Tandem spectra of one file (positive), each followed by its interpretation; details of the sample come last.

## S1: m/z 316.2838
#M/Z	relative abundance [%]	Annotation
81.069	9	C6H9+
83.086	7	C6H11+
97.099	7
123.116	7	C9H15+
125.130	5	C9H17+
141.126	25	C9H17O+
159.110	5
233.123	5
253.251	8	C17H33O+
256.226	5	C15H30NO2+
263.236	7	C18H31O+
281.244	12	C18H33O2+
299.258	100	C18H35O3+
300.261	14
Ion formula C18H38NO3+; adduct and structure open. Class: Fatty Acyls. RT = 397 s

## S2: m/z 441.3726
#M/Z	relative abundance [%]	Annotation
95.080	26
119.084	26	C9H11+
133.102	20	C10H13+
135.116	23	C10H15+
149.128	18
189.162	19	C14H21+
203.180	22	C15H23+
215.178	17	C16H23+
221.194	19
227.205	24
229.198	21
423.358	64	C30H47O+
439.275	19
441.370	100	precursor
Ion formula C30H49O2+; adduct and structure open. RT = 395 s

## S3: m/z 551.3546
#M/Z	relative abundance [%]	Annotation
89.058	2
109.100	1	C8H13+
227.197	2	C14H27O2+
231.211	3	C17H27+
373.241	2
433.256	4	C23H38NaO6+
465.244	2	C23H38NaO8+
466.244	1
491.305	2
493.273	6	C25H42NaO8+
494.276	2
549.306	1
549.355	1
551.356	100	precursor
Ion formula C29H52NaO8+; adduct and structure open. Another ion of the same compound would help confirm this. RT = 383 s

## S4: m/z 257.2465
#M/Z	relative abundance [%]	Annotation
83.086	6	C6H11+
85.102	7	C6H13+
89.061	8
97.063	4	C6H9O+
103.075	15	C5H11O2+
117.090	11	C6H13O2+
123.115	3	C9H15+
128.149	3
131.104	4	C7H15O2+
153.129	3
175.060	6
195.175	3
215.193	4
257.247	100	precursor
Ion formula C16H33O2+; adduct and structure open. Class: Fatty Acyls. RT = 455 s.
Ranked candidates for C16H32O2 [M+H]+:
  Methyl pentadecanoate, CCCCCCCCCCCCCCC(=O)OC 0.47
  Palmitic acid, CCCCCCCCCCCCCCCC(=O)O 0.03
  Ethyl myristate, CCCCCCCCCCCCCC(=O)OCC 0.03
  other 0.47

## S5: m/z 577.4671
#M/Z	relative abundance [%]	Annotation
265.211	4
339.324	100	C22H43O2+
340.326	29
405.372	4
477.394	4	C30H53O4+
557.458	14
558.457	5
559.470	17
560.479	8
561.483	4
575.460	7
Ion C32H65O8+, likely [M+H]+ of C32H64O8; structure open. RT = 518 s.
Ranked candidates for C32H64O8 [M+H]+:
  CCCCCCCCCCCCCCCCCC(=O)OCCCCOCCOCCOCCOCCOCCO 0.19
  CCCCCCCCCCCCCCCCCCCC(=O)OCCOCCOCCOCCOCCOCCO (in silico) 0.13
  CCCCCCCCC=CCCCCCCCCOCCOCCOCCOCCOCCOCCOCCO 0.03
  other 0.65

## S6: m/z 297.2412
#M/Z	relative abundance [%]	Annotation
81.071	6
83.085	5	C6H11+
95.084	7	C7H11+
109.099	4	C8H13+
141.128	14
153.126	6	C10H17O+
169.157	22	C11H21O+
183.137	100	C11H19O2+
184.139	8
251.236	47	C17H31O+
252.239	10
261.216	5
279.230	29	C18H31O2+
280.237	9
Ion formula C18H33O3+; adduct and structure open. RT = 381 s

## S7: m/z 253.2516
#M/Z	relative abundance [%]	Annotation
81.071	18	C6H9+
83.083	7
95.083	8
97.100	9	C7H13+
109.099	13	C8H13+
111.116	7	C8H15+
123.117	14	C9H15+
137.130	6
141.126	76	C9H17O+
142.133	6
169.160	6
235.239	15	C17H31+
236.251	5
253.252	100	precursor
Ion formula C17H33O+; adduct and structure open. RT = 396 s

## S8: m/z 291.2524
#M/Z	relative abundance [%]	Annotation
85.101	18	C6H13+
89.060	63
107.068	9	C4H11O3+
133.080	6
134.087	5
149.101	3
151.096	100	C6H15O4+
152.100	3
164.093	5
181.117	4
233.146	5
256.987	4
263.197	5
Ion C16H35O4+, likely [M+H]+ of C16H34O4; structure open. Class: Organooxygen compounds. RT = 350 s.
Ranked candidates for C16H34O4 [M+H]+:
  2-[2-(2-decoxyethoxy)ethoxy]ethanol, CCCCCCCCCCOCCOCCOCCO 0.30
  2-[2-[2-(8-methylnonoxy)ethoxy]ethoxy]ethanol, CC(C)CCCCCCCOCCOCCOCCO 0.16
  2-[2-[2-(7-methylnonoxy)ethoxy]ethoxy]ethanol, CCC(C)CCCCCCOCCOCCOCCO 0.06
  2-[2-[2-(3-methylnonoxy)ethoxy]ethoxy]ethanol, CCCCCCC(C)CCOCCOCCOCCO 0.06
  other 0.42

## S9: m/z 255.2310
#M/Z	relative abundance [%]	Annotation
83.086	27	C6H11+
85.101	19	C6H13+
95.084	29	C7H11+
97.063	24	C6H9O+
115.114	19
121.100	31	C9H13+
123.114	18
127.109	22	C8H15O+
135.115	32	C10H15+
149.134	28
163.145	18
167.144	38
219.213	41
237.219	100	C16H29O+
Ion formula C16H31O2+; adduct and structure open. RT = 425 s

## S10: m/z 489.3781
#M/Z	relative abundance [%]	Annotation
89.058	10
200.114	3
239.158	9
264.738	4
311.294	100	C20H39O2+
312.297	18
487.357	7
Ion C27H53O7+, likely [M+H]+ of C27H52O7; structure open. RT = 508 s.
Ranked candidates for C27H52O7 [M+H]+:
  CCCCCCCCCCCCCCCCCC(=O)OCCOCCOCCOCCC(=O)O 0.23
  CCCCCCCCCCCCCCCCCC(=O)OCCOCCOCCOCC(=O)OC 0.04
  other 0.73

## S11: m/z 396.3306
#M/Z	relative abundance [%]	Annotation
85.102	11	C6H13+
89.059	32	C4H9O2+
95.015	4
133.086	27	C6H13O3+
134.089	6
177.111	11	C8H17O4+
221.138	6
229.215	8
239.145	23	C10H23O6+
250.052	4
291.255	5
296.295	15	C19H38NO+
379.304	100	C20H43O6+
380.317	19
Ion C20H46NO6+, likely [M+NH4]+ of C20H42O6; structure open. Class: Organooxygen compounds. RT = 354 s.
Ranked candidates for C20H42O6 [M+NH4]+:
  2-[2-[2-[2-(2-decoxyethoxy)ethoxy]ethoxy]ethoxy]ethanol, CCCCCCCCCCOCCOCCOCCOCCOCCO 0.45
  CCCCCCC(C)CCOCCOCCOCCOCCOCCO 0.07
  CCC(C)CCCCCCOCCOCCOCCOCCOCCO 0.06
  CC(C)CCCC(C)CCOCCOCCOCCOCCOCCO 0.05
  CC(C)CCCCCCCOCCOCCOCCOCCOCCO 0.03
  other 0.34

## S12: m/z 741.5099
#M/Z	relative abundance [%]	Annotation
121.064	31	C8H9O+
147.079	8	C10H11O+
161.095	5	C11H13O+
199.168	5	C12H23O2+
201.163	5	C15H21+
219.173	4	C15H23O+
237.182	4	C15H25O2+
335.238	11
353.246	19	C24H33O2+
354.248	5
371.258	100	C24H35O3+
372.261	25
373.263	4
738.429	4
Ion formula C48H69O6+; adduct and structure open. Class: Steroids and steroid derivatives. RT = 338 s

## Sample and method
Sample origin: Homo sapiens
MS platform: maXis
Study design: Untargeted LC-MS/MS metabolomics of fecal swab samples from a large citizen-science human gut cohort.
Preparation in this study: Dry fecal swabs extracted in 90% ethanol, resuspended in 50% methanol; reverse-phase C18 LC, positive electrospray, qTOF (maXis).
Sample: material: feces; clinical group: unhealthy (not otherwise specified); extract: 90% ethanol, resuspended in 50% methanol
Data set: AmericanGut3K dataset
Repository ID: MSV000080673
